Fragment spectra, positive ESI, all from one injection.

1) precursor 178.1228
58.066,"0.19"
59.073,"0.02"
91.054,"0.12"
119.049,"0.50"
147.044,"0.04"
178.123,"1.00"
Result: Composition C11H16NO+; not identified further. RT = 95 s.
Possible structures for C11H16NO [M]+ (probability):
- (2-formylphenyl)methyl-trimethylazanium, C[N+](C)(C)Cc1ccccc1C=O, p=16%
- trimethyl(phenacyl)azanium, C[N+](C)(C)CC(=O)c1ccccc1, p=9%
- (3-formylphenyl)methyl-trimethylazanium, C[N+](C)(C)Cc1cccc(C=O)c1, p=6%
- none of these, p=69%
Peak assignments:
- 178.123 precursor
- 119.049 C8H7O+
- 91.054 C7H7+
- 58.066 C3H8N+

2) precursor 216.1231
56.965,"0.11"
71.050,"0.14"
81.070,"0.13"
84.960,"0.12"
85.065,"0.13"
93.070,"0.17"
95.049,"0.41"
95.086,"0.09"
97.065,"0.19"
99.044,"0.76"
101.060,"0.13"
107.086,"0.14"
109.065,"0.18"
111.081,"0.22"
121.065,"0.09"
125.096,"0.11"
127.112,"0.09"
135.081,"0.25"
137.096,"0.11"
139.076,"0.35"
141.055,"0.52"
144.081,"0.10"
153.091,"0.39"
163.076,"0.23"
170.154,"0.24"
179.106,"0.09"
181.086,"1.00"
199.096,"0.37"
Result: Ion C10H18NO4+, likely [M+NH4]+ of C10H14O4; structure open. RT = 95 s.
Possible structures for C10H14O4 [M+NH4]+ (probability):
- 1-(2-methyl-5-oxooxolan-2-yl)pentane-1,4-dione, CC(=O)CCC(=O)C1(C)CCC(=O)O1, p=20%
- none of these, p=80%
Peak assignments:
- 199.096 C10H15O4+
- 181.086 C10H13O3+
- 163.076 C10H11O2+
- 153.091 C9H13O2+
- 141.055 C7H9O3+
- 139.076 C8H11O2+
- 137.096 C9H13O+
- 127.112 C8H15O+
- 121.065 C8H9O+
- 111.081 C7H11O+
- 109.065 C7H9O+
- 107.086 C8H11+
- 101.060 C5H9O2+
- 99.044 C5H7O2+
- 97.065 C6H9O+
- 95.086 C7H11+
- 95.049 C6H7O+
- 93.070 C7H9+
- 85.065 C5H9O+
- 81.070 C6H9+
- 71.050 C4H7O+

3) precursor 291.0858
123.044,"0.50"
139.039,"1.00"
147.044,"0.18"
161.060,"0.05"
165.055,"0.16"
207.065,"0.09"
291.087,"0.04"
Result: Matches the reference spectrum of epicatechin. Formula C15H14O6, ion [M+H]+, structure Oc1cc(O)c2c(c1)OC(c1ccc(O)c(O)c1)C(O)C2. The spectrum does not separate it from 3`,4,4`,5,7-Pentahydroxyflavan (Oc1cc(O)c2c(c1)OC(c1ccc(O)c(O)c1)CC2O). RT = 99 s.
Peak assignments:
- 291.087 precursor
- 207.065 C11H11O4+
- 165.055 C9H9O3+
- 161.060 C10H9O2+
- 147.044 C9H7O2+
- 139.039 C7H7O3+
- 123.044 C7H7O2+

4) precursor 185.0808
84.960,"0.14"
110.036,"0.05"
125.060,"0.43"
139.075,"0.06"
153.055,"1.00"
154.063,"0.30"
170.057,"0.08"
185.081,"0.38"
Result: 3,4,5-Trimethoxyphenol, C9H12O4, [M+H]+, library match (level 2). SMILES COc1cc(O)cc(OC)c1OC No standard was run, so an isomer is possible. RT = 99 s.
Peak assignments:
- 185.081 precursor
- 154.063 C8H10O3+•
- 153.055 C8H9O3+
- 125.060 C7H9O2+

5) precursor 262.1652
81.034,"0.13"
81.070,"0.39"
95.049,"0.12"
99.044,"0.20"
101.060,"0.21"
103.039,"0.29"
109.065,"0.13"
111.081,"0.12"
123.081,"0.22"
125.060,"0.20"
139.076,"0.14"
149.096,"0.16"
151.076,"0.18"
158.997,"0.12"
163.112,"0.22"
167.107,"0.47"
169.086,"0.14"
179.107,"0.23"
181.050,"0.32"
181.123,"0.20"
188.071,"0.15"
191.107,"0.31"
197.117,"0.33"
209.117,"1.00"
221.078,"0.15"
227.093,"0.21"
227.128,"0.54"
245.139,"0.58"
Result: Ion C12H24NO5+, likely [M+NH4]+ of C12H20O5; structure open. RT = 104 s.
Peak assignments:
- 245.139 C12H21O5+
- 227.128 C12H19O4+
- 209.117 C12H17O3+
- 197.117 C11H17O3+
- 191.107 C12H15O2+
- 181.123 C11H17O2+
- 179.107 C11H15O2+
- 169.086 C9H13O3+
- 167.107 C10H15O2+
- 163.112 C11H15O+
- 151.076 C9H11O2+
- 149.096 C10H13O+
- 139.076 C8H11O2+
- 125.060 C7H9O2+
- 111.081 C7H11O+
- 109.065 C7H9O+
- 103.039 C4H7O3+
- 101.060 C5H9O2+
- 99.044 C5H7O2+
- 95.049 C6H7O+
- 81.070 C6H9+
- 81.034 C5H5O+

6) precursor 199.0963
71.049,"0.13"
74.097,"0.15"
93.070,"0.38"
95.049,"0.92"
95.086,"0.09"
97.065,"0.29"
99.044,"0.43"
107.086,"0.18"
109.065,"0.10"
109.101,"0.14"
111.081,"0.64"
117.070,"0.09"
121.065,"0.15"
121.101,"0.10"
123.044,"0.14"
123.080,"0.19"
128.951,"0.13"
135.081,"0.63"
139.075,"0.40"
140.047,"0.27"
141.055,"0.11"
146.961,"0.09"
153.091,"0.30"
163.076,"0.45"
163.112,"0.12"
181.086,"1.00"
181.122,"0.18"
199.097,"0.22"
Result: Composition C10H15O4+; not identified further. RT = 105 s.
Peak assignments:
- 199.097 precursor
- 181.086 C10H13O3+
- 163.076 C10H11O2+
- 153.091 C9H13O2+
- 141.055 C7H9O3+
- 140.047 C7H8O3+•
- 139.075 C8H11O2+
- 123.044 C7H7O2+
- 121.065 C8H9O+
- 117.070 C9H9+
- 111.081 C7H11O+
- 109.101 C8H13+
- 109.065 C7H9O+
- 107.086 C8H11+
- 99.044 C5H7O2+
- 97.065 C6H9O+
- 95.086 C7H11+
- 95.049 C6H7O+
- 93.070 C7H9+
- 71.049 C4H7O+

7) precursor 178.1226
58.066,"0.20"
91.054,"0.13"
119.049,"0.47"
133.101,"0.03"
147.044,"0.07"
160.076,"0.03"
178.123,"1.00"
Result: Composition C11H16NO+; not identified further. RT = 105 s.
Possible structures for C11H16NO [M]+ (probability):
- (2-formylphenyl)methyl-trimethylazanium, C[N+](C)(C)Cc1ccccc1C=O, p=16%
- trimethyl(phenacyl)azanium, C[N+](C)(C)CC(=O)c1ccccc1, p=9%
- (3-formylphenyl)methyl-trimethylazanium, C[N+](C)(C)Cc1cccc(C=O)c1, p=6%
- none of these, p=69%
Peak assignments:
- 178.123 precursor
- 119.049 C8H7O+
- 91.054 C7H7+
- 58.066 C3H8N+

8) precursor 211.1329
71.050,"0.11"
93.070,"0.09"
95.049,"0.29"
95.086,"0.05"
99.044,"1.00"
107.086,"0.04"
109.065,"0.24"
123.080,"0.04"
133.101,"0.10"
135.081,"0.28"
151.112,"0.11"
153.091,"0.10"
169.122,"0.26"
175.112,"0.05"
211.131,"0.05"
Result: Composition C12H19O3+; not identified further. RT = 106 s.
Peak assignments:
- 211.131 precursor
- 175.112 C12H15O+
- 169.122 C10H17O2+
- 153.091 C9H13O2+
- 151.112 C10H15O+
- 109.065 C7H9O+
- 107.086 C8H11+
- 99.044 C5H7O2+
- 95.086 C7H11+
- 95.049 C6H7O+
- 93.070 C7H9+
- 71.050 C4H7O+

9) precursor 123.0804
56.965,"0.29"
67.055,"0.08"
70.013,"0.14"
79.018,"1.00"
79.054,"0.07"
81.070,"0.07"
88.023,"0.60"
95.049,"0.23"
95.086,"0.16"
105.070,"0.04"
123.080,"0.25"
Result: Ion C8H11O+, likely [M+H]+ of C8H10O; structure open. RT = 109 s.
Peak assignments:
- 105.070 C8H9+
- 95.086 C7H11+
- 95.049 C6H7O+
- 81.070 C6H9+
- 79.054 C6H7+
- 79.018 C5H3O+
- 67.055 C5H7+

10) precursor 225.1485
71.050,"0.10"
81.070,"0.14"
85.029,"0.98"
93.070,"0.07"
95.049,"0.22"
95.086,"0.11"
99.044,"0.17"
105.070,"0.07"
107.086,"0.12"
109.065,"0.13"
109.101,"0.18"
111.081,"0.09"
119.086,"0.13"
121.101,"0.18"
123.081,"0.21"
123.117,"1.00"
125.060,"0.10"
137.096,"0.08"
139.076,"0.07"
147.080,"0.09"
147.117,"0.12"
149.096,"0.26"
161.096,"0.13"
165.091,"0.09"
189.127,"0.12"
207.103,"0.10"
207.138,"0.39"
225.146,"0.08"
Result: Composition C13H21O3+; not identified further. RT = 111 s.
Peak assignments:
- 207.138 C13H19O2+
- 189.127 C13H17O+
- 165.091 C10H13O2+
- 161.096 C11H13O+
- 149.096 C10H13O+
- 147.117 C11H15+
- 147.080 C10H11O+
- 139.076 C8H11O2+
- 137.096 C9H13O+
- 125.060 C7H9O2+
- 123.117 C9H15+
- 119.086 C9H11+
- 111.081 C7H11O+
- 109.101 C8H13+
- 109.065 C7H9O+
- 107.086 C8H11+
- 105.070 C8H9+
- 99.044 C5H7O2+
- 95.086 C7H11+
- 95.049 C6H7O+
- 93.070 C7H9+
- 85.029 C4H5O2+
- 81.070 C6H9+
- 71.050 C4H7O+

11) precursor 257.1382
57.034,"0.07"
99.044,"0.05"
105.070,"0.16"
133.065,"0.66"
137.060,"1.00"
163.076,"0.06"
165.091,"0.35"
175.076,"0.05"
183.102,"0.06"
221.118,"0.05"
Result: Composition C13H21O5+; not identified further. RT = 112 s.
Peak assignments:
- 221.118 C13H17O3+
- 183.102 C10H15O3+
- 175.076 C11H11O2+
- 165.091 C10H13O2+
- 163.076 C10H11O2+
- 137.060 C8H9O2+
- 133.065 C9H9O+
- 105.070 C8H9+
- 99.044 C5H7O2+
- 57.034 C3H5O+

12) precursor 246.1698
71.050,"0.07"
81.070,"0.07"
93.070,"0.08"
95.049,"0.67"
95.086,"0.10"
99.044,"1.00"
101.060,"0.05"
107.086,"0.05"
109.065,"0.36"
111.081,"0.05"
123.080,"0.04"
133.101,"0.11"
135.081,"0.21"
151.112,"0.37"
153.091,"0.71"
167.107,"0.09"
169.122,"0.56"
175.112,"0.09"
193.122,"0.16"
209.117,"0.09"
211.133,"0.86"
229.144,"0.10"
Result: Composition C12H24NO4+; not identified further. RT = 113 s.
Peak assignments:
- 229.144 C12H21O4+
- 211.133 C12H19O3+
- 193.122 C12H17O2+
- 175.112 C12H15O+
- 169.122 C10H17O2+
- 167.107 C10H15O2+
- 153.091 C9H13O2+
- 151.112 C10H15O+
- 111.081 C7H11O+
- 109.065 C7H9O+
- 107.086 C8H11+
- 101.060 C5H9O2+
- 99.044 C5H7O2+
- 95.086 C7H11+
- 95.049 C6H7O+
- 93.070 C7H9+
- 81.070 C6H9+
- 71.050 C4H7O+

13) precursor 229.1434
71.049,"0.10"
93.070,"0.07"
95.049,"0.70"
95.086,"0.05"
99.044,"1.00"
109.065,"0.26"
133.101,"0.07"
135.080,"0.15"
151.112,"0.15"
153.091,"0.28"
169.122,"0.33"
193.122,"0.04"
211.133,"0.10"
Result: Ion C12H21O4+, likely [M+H]+ of C12H20O4; structure open. RT = 114 s.
Peak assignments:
- 211.133 C12H19O3+
- 193.122 C12H17O2+
- 169.122 C10H17O2+
- 153.091 C9H13O2+
- 151.112 C10H15O+
- 109.065 C7H9O+
- 99.044 C5H7O2+
- 95.086 C7H11+
- 95.049 C6H7O+
- 93.070 C7H9+
- 71.049 C4H7O+

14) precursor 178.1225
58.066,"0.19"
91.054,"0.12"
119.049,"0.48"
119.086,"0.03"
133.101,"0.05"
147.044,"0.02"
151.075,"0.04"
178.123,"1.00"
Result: Composition C11H16NO+; not identified further. RT = 116 s.
Possible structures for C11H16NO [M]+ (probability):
- (2-formylphenyl)methyl-trimethylazanium, C[N+](C)(C)Cc1ccccc1C=O, p=16%
- trimethyl(phenacyl)azanium, C[N+](C)(C)CC(=O)c1ccccc1, p=9%
- (3-formylphenyl)methyl-trimethylazanium, C[N+](C)(C)Cc1cccc(C=O)c1, p=6%
- none of these, p=69%
Peak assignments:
- 178.123 precursor
- 119.086 C9H11+
- 119.049 C8H7O+
- 91.054 C7H7+
- 58.066 C3H8N+

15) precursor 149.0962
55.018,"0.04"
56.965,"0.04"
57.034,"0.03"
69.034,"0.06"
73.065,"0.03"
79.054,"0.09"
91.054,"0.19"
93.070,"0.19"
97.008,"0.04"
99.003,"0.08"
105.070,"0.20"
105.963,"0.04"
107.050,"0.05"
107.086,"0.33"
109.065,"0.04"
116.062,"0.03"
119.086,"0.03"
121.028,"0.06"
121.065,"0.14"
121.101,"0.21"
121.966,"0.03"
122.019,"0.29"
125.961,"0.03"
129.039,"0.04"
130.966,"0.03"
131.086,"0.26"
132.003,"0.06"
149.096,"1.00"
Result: Composition C10H13O+; not identified further. RT = 119 s.
Peak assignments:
- 149.096 precursor
- 131.086 C10H11+
- 121.065 C8H9O+
- 119.086 C9H11+
- 109.065 C7H9O+
- 107.086 C8H11+
- 107.050 C7H7O+
- 105.070 C8H9+
- 93.070 C7H9+
- 91.054 C7H7+
- 79.054 C6H7+
- 73.065 C4H9O+
- 69.034 C4H5O+
- 57.034 C3H5O+
- 55.018 C3H3O+

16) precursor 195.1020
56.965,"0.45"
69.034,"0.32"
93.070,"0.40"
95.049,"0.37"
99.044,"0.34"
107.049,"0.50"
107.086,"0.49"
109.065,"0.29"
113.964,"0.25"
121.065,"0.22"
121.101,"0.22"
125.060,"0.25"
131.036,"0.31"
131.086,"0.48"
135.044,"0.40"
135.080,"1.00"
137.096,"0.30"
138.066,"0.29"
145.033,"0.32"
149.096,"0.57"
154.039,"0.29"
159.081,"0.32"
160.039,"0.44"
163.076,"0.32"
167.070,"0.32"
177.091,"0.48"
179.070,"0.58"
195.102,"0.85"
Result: Composition C11H15O3+; not identified further. RT = 120 s.
Peak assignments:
- 195.102 precursor
- 179.070 C10H11O3+
- 177.091 C11H13O2+
- 167.070 C9H11O3+
- 163.076 C10H11O2+
- 159.081 C11H11O+
- 149.096 C10H13O+
- 137.096 C9H13O+
- 135.044 C8H7O2+
- 131.086 C10H11+
- 125.060 C7H9O2+
- 121.065 C8H9O+
- 109.065 C7H9O+
- 107.086 C8H11+
- 107.049 C7H7O+
- 99.044 C5H7O2+
- 95.049 C6H7O+
- 93.070 C7H9+
- 69.034 C4H5O+

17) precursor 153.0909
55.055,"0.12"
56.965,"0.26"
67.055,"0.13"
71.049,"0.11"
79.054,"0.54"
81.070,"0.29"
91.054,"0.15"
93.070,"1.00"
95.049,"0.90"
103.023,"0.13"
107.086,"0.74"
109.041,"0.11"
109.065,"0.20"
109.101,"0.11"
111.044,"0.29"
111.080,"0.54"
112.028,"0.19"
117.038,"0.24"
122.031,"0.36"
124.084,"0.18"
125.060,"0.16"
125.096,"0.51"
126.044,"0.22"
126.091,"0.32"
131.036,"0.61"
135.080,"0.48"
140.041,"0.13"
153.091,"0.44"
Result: Composition C9H13O2+; not identified further. RT = 122 s.
Peak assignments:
- 153.091 precursor
- 125.060 C7H9O2+
- 111.080 C7H11O+
- 111.044 C6H7O2+
- 109.101 C8H13+
- 109.065 C7H9O+
- 107.086 C8H11+
- 95.049 C6H7O+
- 93.070 C7H9+
- 91.054 C7H7+
- 81.070 C6H9+
- 79.054 C6H7+
- 71.049 C4H7O+
- 67.055 C5H7+
- 55.055 C4H7+

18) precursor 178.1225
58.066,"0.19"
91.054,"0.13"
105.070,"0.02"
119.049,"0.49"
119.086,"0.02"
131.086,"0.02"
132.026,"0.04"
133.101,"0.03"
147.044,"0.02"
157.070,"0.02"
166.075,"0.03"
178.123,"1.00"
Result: Composition C11H16NO+; not identified further. RT = 127 s.
Possible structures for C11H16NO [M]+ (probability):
- (2-formylphenyl)methyl-trimethylazanium, C[N+](C)(C)Cc1ccccc1C=O, p=16%
- trimethyl(phenacyl)azanium, C[N+](C)(C)CC(=O)c1ccccc1, p=9%
- (3-formylphenyl)methyl-trimethylazanium, C[N+](C)(C)Cc1cccc(C=O)c1, p=6%
- none of these, p=69%
Peak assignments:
- 178.123 precursor
- 131.086 C10H11+
- 119.086 C9H11+
- 119.049 C8H7O+
- 105.070 C8H9+
- 91.054 C7H7+
- 58.066 C3H8N+

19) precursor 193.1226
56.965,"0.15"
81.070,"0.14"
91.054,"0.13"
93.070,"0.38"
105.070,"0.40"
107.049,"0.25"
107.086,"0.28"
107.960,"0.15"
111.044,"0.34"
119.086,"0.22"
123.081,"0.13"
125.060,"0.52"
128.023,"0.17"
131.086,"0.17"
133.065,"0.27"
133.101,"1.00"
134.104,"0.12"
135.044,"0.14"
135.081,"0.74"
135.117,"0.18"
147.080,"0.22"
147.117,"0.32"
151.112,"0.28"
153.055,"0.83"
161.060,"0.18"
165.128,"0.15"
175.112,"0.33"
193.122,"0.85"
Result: Composition C12H17O2+; not identified further. Possibly formed in the source. RT = 129 s.
Peak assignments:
- 193.122 precursor
- 175.112 C12H15O+
- 165.128 C11H17O+
- 151.112 C10H15O+
- 147.117 C11H15+
- 147.080 C10H11O+
- 135.117 C10H15+
- 135.044 C8H7O2+
- 133.065 C9H9O+
- 131.086 C10H11+
- 125.060 C7H9O2+
- 119.086 C9H11+
- 111.044 C6H7O2+
- 107.086 C8H11+
- 107.049 C7H7O+
- 105.070 C8H9+
- 93.070 C7H9+
- 91.054 C7H7+
- 81.070 C6H9+

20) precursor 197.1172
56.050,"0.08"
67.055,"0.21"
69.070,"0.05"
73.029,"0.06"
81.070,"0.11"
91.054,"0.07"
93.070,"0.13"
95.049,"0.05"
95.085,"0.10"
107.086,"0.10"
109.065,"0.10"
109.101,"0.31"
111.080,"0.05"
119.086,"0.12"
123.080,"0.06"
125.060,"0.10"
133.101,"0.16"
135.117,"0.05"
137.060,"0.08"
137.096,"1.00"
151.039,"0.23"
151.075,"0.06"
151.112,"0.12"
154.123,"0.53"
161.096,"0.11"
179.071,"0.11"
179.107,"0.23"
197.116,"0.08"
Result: Composition C11H17O3+; not identified further. RT = 131 s.
Peak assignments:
- 197.116 precursor
- 179.107 C11H15O2+
- 161.096 C11H13O+
- 151.112 C10H15O+
- 151.075 C9H11O2+
- 137.096 C9H13O+
- 137.060 C8H9O2+
- 135.117 C10H15+
- 125.060 C7H9O2+
- 119.086 C9H11+
- 111.080 C7H11O+
- 109.101 C8H13+
- 109.065 C7H9O+
- 107.086 C8H11+
- 95.085 C7H11+
- 95.049 C6H7O+
- 93.070 C7H9+
- 91.054 C7H7+
- 81.070 C6H9+
- 73.029 C3H5O2+
- 69.070 C5H9+
- 67.055 C5H7+

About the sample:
Source: Homo sapiens
Mass spectrometer: Q Exactive
Clinical group: healthy
Method: C18 positive ESI, Q Exactive
Material: arm skin
Extract: ethanol-water (9:1)
Study: Amerindians UrbanizationGradient
Accession: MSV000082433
